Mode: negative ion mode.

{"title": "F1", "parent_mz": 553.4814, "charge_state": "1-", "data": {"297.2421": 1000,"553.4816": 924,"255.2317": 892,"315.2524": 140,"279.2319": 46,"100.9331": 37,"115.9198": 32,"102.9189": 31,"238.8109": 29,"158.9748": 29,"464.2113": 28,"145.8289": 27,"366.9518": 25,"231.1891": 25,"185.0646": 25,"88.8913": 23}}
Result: Composition C34H65O5-; not identified further. Class: Fatty Acyls. It comes off at 301 s. Collision energy 35.
Assigned peaks: 553.4816: precursor; 315.2524: C18H35O4-; 297.2421: C18H33O3-; 279.2319: C18H31O2-; 255.2317: C16H31O2-

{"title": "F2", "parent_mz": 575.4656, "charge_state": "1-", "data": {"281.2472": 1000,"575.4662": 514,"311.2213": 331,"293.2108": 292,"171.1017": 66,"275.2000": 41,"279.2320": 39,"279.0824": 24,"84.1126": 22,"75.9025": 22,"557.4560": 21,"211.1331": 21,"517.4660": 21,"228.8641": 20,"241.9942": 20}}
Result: Composition C34H64NaO5-; not identified further. This ion alone may not settle the call. It comes off at 298 s. Collision energy 35.
Assigned peaks: 575.4662: precursor; 171.1017: C9H15O3-

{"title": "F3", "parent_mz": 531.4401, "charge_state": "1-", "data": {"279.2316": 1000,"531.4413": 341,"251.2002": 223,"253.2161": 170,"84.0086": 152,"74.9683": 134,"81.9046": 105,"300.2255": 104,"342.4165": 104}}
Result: Composition C34H59O4-; not identified further. Class: Fatty Acyls. It comes off at 316 s. Collision energy 35.
Assigned peaks: 531.4413: precursor; 279.2316: C18H31O2-; 253.2161: C16H29O2-; 251.2002: C16H27O2-

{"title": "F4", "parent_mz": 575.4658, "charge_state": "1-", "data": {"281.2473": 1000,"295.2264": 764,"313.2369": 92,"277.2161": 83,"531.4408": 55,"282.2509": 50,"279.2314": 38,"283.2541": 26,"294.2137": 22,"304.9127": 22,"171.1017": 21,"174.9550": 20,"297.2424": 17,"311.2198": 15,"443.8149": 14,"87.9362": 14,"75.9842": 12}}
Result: Ion C36H63O5-, likely [M-H]- of C36H64O5; structure open. Class: Fatty Acyls. It comes off at 300 s. Collision energy 35.
Ranked candidates for C36H64O5 [M-H]-: 6% CCCCCC=CCC=CCCCCCCCC(=O)OC(CCCCCCCC(=O)O)C(O)CC=CCCCCC (in silico); 6% CCCCCC=CCC=CCCCCCCCC(=O)OC(CC=CCCCCC)C(O)CCCCCCCC(=O)O (in silico); 88% something else
Assigned peaks: 531.4408: C34H59O4- loss of C2H4O; 313.2369: C18H33O4-; 295.2264: C18H31O3-; 281.2473: C18H33O2-; 277.2161: C18H29O2-

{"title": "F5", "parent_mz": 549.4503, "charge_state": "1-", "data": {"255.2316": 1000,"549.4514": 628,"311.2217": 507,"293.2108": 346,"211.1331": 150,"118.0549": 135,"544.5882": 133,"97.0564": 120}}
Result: Composition C34H61O5-; not identified further. It comes off at 308 s. Collision energy 35.
Assigned peaks: 549.4514: precursor; 311.2217: C18H31O4-; 293.2108: C18H29O3-; 255.2316: C16H31O2-; 211.1331: C12H19O3-

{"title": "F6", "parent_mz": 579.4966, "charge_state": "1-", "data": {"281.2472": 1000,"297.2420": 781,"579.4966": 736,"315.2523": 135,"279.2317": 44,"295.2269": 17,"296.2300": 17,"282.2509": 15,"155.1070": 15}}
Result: Composition C36H67O5-; not identified further. Class: Fatty Acyls. It comes off at 300 s. Collision energy 35.
Assigned peaks: 579.4966: precursor; 315.2523: C18H35O4-; 297.2420: C18H33O3-; 281.2472: C18H33O2-; 279.2317: C18H31O2-

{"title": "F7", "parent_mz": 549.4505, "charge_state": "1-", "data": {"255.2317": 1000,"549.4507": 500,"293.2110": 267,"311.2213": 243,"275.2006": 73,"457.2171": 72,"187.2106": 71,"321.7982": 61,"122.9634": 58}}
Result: Composition C34H61O5-; not identified further. It comes off at 301 s. Collision energy 35.
Assigned peaks: 549.4507: precursor; 311.2213: C18H31O4-; 293.2110: C18H29O3-; 275.2006: C18H27O2-; 255.2317: C16H31O2-

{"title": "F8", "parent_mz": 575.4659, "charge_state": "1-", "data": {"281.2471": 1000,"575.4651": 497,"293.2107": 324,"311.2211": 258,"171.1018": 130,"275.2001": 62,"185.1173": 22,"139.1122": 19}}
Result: Composition C34H64NaO5-; not identified further. This ion alone may not settle the call. It comes off at 304 s. Collision energy 35.
Assigned peaks: 575.4651: precursor; 171.1018: C9H15O3-

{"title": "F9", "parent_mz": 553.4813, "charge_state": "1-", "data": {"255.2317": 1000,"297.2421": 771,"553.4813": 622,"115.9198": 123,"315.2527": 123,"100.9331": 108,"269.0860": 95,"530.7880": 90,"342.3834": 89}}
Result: Composition C34H65O5-; not identified further. Class: Fatty Acyls. It comes off at 305 s. Collision energy 35.
Assigned peaks: 553.4813: precursor; 315.2527: C18H35O4-; 297.2421: C18H33O3-; 255.2317: C16H31O2-

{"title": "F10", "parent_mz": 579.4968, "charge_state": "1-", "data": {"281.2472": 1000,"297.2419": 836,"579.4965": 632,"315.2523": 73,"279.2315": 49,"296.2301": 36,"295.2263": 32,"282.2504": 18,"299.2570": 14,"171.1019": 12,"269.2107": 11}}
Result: Composition C36H67O5-; not identified further. Class: Fatty Acyls. It comes off at 313 s. Collision energy 35.
Assigned peaks: 579.4965: precursor; 315.2523: C18H35O4-; 297.2419: C18H33O3-; 281.2472: C18H33O2-; 279.2315: C18H31O2-

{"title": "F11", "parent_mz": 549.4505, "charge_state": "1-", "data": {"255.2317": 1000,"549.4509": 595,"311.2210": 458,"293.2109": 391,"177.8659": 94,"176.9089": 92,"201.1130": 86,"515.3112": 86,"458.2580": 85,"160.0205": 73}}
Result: Composition C34H61O5-; not identified further. It comes off at 304 s. Collision energy 35.
Assigned peaks: 549.4509: precursor; 311.2210: C18H31O4-; 293.2109: C18H29O3-; 255.2317: C16H31O2-; 201.1130: C10H17O4-

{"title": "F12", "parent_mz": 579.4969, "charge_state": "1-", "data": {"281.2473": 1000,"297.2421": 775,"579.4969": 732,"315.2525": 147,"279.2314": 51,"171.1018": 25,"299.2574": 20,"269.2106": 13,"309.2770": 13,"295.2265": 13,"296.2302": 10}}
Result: Composition C36H67O5-; not identified further. Class: Fatty Acyls. It comes off at 310 s. Collision energy 35.
Assigned peaks: 579.4969: precursor; 315.2525: C18H35O4-; 297.2421: C18H33O3-; 281.2473: C18H33O2-; 279.2314: C18H31O2-

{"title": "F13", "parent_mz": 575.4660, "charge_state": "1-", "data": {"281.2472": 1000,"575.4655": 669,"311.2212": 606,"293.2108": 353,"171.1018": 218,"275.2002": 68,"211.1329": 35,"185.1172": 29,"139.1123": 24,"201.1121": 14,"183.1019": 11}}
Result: Composition C34H64NaO5-; not identified further. This ion alone may not settle the call. It comes off at 317 s. Collision energy 35.
Assigned peaks: 575.4655: precursor; 171.1018: C9H15O3-

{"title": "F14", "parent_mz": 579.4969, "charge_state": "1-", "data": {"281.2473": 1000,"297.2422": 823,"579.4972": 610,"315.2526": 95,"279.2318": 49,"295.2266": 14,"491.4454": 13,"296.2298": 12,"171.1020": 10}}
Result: Composition C36H67O5-; not identified further. Class: Fatty Acyls. It comes off at 316 s. Collision energy 35.
Assigned peaks: 579.4972: precursor; 315.2526: C18H35O4-; 297.2422: C18H33O3-; 281.2473: C18H33O2-; 279.2318: C18H31O2-

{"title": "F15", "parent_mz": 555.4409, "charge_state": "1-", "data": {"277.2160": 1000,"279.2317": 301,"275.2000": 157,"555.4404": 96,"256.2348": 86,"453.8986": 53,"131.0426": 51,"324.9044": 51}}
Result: Composition C36H59O4-; not identified further. Class: Fatty Acyls. It comes off at 299 s. Collision energy 35.
Assigned peaks: 555.4404: precursor; 279.2317: C18H31O2-; 277.2160: C18H29O2-; 275.2000: C18H27O2-

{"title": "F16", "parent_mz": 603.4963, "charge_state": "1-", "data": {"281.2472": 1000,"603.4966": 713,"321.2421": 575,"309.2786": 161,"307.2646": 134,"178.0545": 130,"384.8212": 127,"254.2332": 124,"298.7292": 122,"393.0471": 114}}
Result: Composition C38H67O5-; not identified further. It comes off at 305 s. Collision energy 35.
Assigned peaks: 603.4966: precursor; 321.2421: C20H33O3-; 309.2786: C20H37O2-; 307.2646: C20H35O2-; 281.2472: C18H33O2-

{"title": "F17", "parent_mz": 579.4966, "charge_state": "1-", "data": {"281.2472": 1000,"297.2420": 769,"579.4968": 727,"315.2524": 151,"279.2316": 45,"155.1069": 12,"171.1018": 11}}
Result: Composition C36H67O5-; not identified further. Class: Fatty Acyls. It comes off at 303 s. Collision energy 35.
Assigned peaks: 579.4968: precursor; 315.2524: C18H35O4-; 297.2420: C18H33O3-; 281.2472: C18H33O2-; 279.2316: C18H31O2-

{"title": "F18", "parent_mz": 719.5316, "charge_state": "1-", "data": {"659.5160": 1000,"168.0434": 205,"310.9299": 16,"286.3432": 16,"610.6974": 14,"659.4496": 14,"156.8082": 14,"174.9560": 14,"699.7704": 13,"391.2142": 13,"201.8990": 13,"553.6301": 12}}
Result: [M+HCOO]- of SM 32:1;O2, C37H75N2O6P (rule-based lipid annotation). It comes off at 314 s. Collision energy 35.

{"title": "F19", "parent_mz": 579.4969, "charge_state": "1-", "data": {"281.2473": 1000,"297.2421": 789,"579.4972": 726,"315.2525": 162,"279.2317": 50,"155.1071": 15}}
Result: Composition C36H67O5-; not identified further. Class: Fatty Acyls. It comes off at 307 s. Collision energy 35.
Assigned peaks: 579.4972: precursor; 315.2525: C18H35O4-; 297.2421: C18H33O3-; 281.2473: C18H33O2-; 279.2317: C18H31O2-

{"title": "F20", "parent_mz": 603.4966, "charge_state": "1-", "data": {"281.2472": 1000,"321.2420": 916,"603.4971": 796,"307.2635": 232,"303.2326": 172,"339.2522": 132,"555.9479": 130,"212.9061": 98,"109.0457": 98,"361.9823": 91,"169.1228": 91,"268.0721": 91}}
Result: Composition C38H67O5-; not identified further. It comes off at 302 s. Collision energy 35.
Assigned peaks: 603.4971: precursor; 339.2522: C20H35O4-; 321.2420: C20H33O3-; 307.2635: C20H35O2-; 303.2326: C20H31O2-; 281.2472: C18H33O2-; 169.1228: C10H17O2-

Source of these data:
Species: Homo sapiens
Acquired on: Obitrap ID-X Tribrid
Sample: method: HILIC, negative ESI, metabolomics; clinical group: deceased body donor; material: tibial bone; time: 872 days post-mortem; decomposition stage: Skeletonised
Data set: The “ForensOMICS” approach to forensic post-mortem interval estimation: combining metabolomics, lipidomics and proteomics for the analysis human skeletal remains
